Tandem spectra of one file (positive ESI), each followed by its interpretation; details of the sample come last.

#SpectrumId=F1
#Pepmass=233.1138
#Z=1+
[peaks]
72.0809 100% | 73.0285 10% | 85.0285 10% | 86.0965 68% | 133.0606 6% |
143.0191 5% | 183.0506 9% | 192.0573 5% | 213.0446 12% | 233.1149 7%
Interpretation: Likely formula C9H16N2O5 ([M+H]+, ion C9H17N2O5+). Class: Carboxylic acids and derivatives. Retention 0.3 min.
Peak assignments: 233.1149 C9H17N2O5+ (precursor); 133.0606 C4H9N2O3+; 86.0965 C5H12N+; 85.0285 C4H5O2+; 73.0285 C3H5O2+; 72.0809 C4H10N+

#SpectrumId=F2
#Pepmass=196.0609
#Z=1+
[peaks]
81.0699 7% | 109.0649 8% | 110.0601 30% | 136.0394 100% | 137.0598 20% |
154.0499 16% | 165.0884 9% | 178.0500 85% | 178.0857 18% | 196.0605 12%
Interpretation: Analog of DIBOA (O=C1C(O)Oc2ccccc2N1O); mass difference +14.0157, +CH2. Formula C9H9NO4, [M+H]+. The link is tentative. Retention 1.2 min.
Peak assignments: 196.0605 C9H10NO4+ (precursor); 178.0500 C9H8NO3+; 154.0499 C7H8NO3+; 137.0598 C8H9O2+; 136.0394 C7H6NO2+; 109.0649 C7H9O+

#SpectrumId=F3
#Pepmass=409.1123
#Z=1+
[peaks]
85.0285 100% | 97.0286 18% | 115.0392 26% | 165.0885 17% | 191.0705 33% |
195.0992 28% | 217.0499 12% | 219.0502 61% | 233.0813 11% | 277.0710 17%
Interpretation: Likely formula C19H20O10 ([M+H]+, ion C19H21O10+). Retention 3.1 min.
Peak assignments: 277.0710 C14H13O6+; 233.0813 C13H13O4+; 219.0502 C8H11O7+; 217.0499 C12H9O4+; 191.0705 C11H11O3+; 115.0392 C5H7O3+; 97.0286 C5H5O2+; 85.0285 C4H5O2+

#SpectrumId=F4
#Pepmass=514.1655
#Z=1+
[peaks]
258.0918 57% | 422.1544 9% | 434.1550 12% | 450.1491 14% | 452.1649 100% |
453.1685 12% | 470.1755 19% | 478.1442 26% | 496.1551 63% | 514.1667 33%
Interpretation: Formula only (level 4): ion C23H22F2N7O5+; adduct uncertain. Retention 3.9 min.
Peak assignments: 514.1667 C23H22F2N7O5+ (precursor); 496.1551 C23H20F2N7O4+; 478.1442 C23H18F2N7O3+; 470.1755 C22H22F2N7O3+; 452.1649 C22H20F2N7O2+; 450.1491 C22H18F2N7O2+; 434.1550 C22H18F2N7O+; 422.1544 C21H18F2N7O+

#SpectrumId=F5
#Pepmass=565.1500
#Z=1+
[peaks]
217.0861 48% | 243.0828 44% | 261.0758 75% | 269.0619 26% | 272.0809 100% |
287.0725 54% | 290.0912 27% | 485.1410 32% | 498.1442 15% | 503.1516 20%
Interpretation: Formula only (level 4): C21H19F3N10O6, [M+H]+. Retention 4.1 min.
Peak assignments: 503.1516 C20H18F3N10O3+

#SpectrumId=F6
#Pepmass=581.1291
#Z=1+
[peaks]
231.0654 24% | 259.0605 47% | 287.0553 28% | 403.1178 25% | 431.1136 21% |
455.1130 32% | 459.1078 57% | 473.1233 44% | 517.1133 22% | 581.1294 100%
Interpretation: Likely formula C29H24O13 ([M+H]+, ion C29H25O13+). Retention 4.4 min.
Peak assignments: 581.1294 C29H25O13+ (precursor); 517.1133 C28H21O10+; 473.1233 C27H21O8+; 459.1078 C26H19O8+; 455.1130 C27H19O7+; 431.1136 C25H19O7+; 403.1178 C24H19O6+; 287.0553 C15H11O6+; 259.0605 C14H11O5+; 231.0654 C13H11O4+

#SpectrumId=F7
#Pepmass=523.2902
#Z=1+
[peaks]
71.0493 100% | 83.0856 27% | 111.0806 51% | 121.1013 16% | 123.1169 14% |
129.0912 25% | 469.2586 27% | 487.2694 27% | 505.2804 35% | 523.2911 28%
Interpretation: Ion formula C28H43O9+; adduct and structure open. Retention 4.5 min.
Peak assignments: 523.2911 C28H43O9+ (precursor); 505.2804 C28H41O8+; 487.2694 C28H39O7+; 469.2586 C28H37O6+; 129.0912 C7H13O2+; 123.1169 C9H15+; 111.0806 C7H11O+; 83.0856 C6H11+; 71.0493 C4H7O+

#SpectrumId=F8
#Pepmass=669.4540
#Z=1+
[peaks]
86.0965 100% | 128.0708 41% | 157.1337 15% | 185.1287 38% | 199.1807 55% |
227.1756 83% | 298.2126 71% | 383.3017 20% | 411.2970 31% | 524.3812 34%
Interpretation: Likely formula C33H60N6O8 ([M+H]+, ion C33H61N6O8+). Retention 4.6 min.
Peak assignments: 524.3812 C27H50N5O5+; 383.3017 C20H39N4O3+; 298.2126 C15H28N3O3+; 227.1756 C12H23N2O2+; 199.1807 C11H23N2O+; 185.1287 C9H17N2O2+; 157.1337 C8H17N2O+; 128.0708 C6H10NO2+; 86.0965 C5H12N+

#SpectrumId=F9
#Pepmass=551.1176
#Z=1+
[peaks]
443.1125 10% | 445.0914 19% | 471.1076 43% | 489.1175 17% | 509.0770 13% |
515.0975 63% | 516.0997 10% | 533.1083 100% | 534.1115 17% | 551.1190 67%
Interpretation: Ion formula C28H23O12+; adduct and structure open. Retention 4.7 min.
Peak assignments: 551.1190 C28H23O12+ (precursor); 533.1083 C28H21O11+; 515.0975 C28H19O10+; 489.1175 C27H21O9+; 471.1076 C27H19O8+; 445.0914 C25H17O8+; 443.1125 C26H19O7+

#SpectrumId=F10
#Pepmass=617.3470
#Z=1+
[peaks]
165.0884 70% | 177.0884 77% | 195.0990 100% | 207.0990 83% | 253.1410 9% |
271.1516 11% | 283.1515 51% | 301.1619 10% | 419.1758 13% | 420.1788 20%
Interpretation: Unassigned. Retention 4.7 min.

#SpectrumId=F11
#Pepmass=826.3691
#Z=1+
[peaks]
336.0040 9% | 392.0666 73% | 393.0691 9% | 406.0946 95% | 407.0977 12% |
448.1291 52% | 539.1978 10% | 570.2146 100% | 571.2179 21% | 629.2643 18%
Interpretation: Not annotated. Retention 4.8 min.

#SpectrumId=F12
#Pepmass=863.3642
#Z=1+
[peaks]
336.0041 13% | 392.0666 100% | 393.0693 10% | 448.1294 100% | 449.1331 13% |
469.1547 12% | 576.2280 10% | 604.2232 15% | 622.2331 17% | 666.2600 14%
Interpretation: Unassigned. Retention 4.9 min.

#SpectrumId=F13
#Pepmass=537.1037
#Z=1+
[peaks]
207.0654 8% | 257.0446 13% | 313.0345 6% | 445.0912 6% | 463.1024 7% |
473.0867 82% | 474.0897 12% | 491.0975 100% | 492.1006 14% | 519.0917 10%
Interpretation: Likely formula C27H20O12 ([M+H]+, ion C27H21O12+). Retention 4.9 min.
Peak assignments: 519.0917 C27H19O11+; 491.0975 C26H19O10+; 473.0867 C26H17O9+; 463.1024 C25H19O9+; 445.0912 C25H17O8+; 313.0345 C16H9O7+; 257.0446 C14H9O5+; 207.0654 C11H11O4+

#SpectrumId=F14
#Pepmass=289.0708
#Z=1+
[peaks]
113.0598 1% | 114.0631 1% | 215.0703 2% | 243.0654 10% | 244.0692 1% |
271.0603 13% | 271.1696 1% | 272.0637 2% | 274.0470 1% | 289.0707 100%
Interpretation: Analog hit: Phenylacetic acid | O=C(O)Cc1ccccc1 | [M+H]+ | delta +152.0110 | +C7H4O4. That gives C15H12O6 ([M+H]+). The formula is firmer than the structure. Retention 5.0 min.
Peak assignments: 289.0707 C15H13O6+ (precursor); 271.0603 C15H11O5+; 243.0654 C14H11O4+

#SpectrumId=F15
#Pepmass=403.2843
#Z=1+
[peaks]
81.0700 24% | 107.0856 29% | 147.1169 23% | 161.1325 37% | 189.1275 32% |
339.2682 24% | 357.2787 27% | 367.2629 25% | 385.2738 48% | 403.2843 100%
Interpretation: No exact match. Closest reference: Methyl Deoxycholate, COC(=O)CCC(C)C1CCC2C3CCC4CC(O)CCC4(C)C3CC(O)C12C ([M+H-H2O]+ 389.3050), shifted by +13.9793 (+O -H2). Ion formula C25H39O4+. Treat the relationship as a lead only. Retention 5.2 min.
Peak assignments: 403.2843 C25H39O4+ (precursor); 385.2738 C25H37O3+; 357.2787 C24H37O2+; 339.2682 C24H35O+; 189.1275 C13H17O+; 161.1325 C12H17+; 147.1169 C11H15+; 107.0856 C8H11+; 81.0700 C6H9+

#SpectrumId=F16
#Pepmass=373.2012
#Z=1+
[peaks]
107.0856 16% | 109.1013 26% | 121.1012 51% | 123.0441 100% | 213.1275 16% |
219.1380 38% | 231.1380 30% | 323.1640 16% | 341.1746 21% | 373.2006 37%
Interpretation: Ion formula C22H29O5+; adduct and structure open. Class: Prenol lipids. Retention 5.3 min.
Peak assignments: 373.2006 C22H29O5+ (precursor); 341.1746 C21H25O4+; 323.1640 C21H23O3+; 231.1380 C15H19O2+; 219.1380 C14H19O2+; 213.1275 C15H17O+; 123.0441 C7H7O2+; 109.1013 C8H13+; 107.0856 C8H11+

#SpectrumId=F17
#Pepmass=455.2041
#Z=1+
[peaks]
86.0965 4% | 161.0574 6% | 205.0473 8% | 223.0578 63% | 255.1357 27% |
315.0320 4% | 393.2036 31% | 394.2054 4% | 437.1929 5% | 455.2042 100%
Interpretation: Likely formula C24H32O7 ([M+Na]+, ion C24H32NaO7+). Retention 5.4 min.
Peak assignments: 455.2042 C24H32NaO7+ (precursor); 437.1929 C24H30NaO6+; 393.2036 C23H30NaO4+; 255.1357 C15H20NaO2+; 223.0578 C9H12NaO5+; 205.0473 C9H10NaO4+; 161.0574 C8H10NaO2+

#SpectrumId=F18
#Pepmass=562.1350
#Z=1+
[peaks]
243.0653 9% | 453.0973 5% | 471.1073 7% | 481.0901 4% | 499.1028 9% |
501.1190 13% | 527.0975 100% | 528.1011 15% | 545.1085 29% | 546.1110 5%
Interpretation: Likely formula C29H20O11 ([M+NH4]+, ion C29H24NO11+). Retention 6.0 min.
Peak assignments: 545.1085 C29H21O11+; 527.0975 C29H19O10+; 501.1190 C28H21O9+; 499.1028 C28H19O9+; 471.1073 C27H19O8+; 453.0973 C27H17O7+; 243.0653 C14H11O4+

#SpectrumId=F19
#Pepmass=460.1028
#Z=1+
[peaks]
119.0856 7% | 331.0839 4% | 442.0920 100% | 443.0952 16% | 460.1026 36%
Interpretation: Tentative composition C25H18NO8+. Retention 6.0 min.
Peak assignments: 460.1026 C25H18NO8+ (precursor); 442.0920 C25H16NO7+

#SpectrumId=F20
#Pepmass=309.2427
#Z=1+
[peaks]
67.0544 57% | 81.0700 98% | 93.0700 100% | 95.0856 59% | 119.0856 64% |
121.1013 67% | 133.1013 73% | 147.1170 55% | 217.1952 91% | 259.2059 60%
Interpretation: Level 3: related to the [M+H]+ ion of Oxandrolone, CC12COC(=O)CC1CCC1C2CCC2(C)C1CCC2(C)O, with +H2 (+2.0157 Da). Formula C19H32O3, [M+H]+. The scaffold is a hypothesis. Retention 6.1 min.
Peak assignments: 147.1170 C11H15+; 133.1013 C10H13+; 119.0856 C9H11+; 95.0856 C7H11+; 93.0700 C7H9+; 81.0700 C6H9+; 67.0544 C5H7+

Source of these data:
Organism or sample type: Alternaria
Acquired on: Q Exactive
Preparation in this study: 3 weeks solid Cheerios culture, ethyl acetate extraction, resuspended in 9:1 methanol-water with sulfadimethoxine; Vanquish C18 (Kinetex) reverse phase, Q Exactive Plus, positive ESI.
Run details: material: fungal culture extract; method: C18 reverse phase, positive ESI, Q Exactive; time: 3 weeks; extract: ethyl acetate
Title: Chemical and Genetic Fungal Diversity
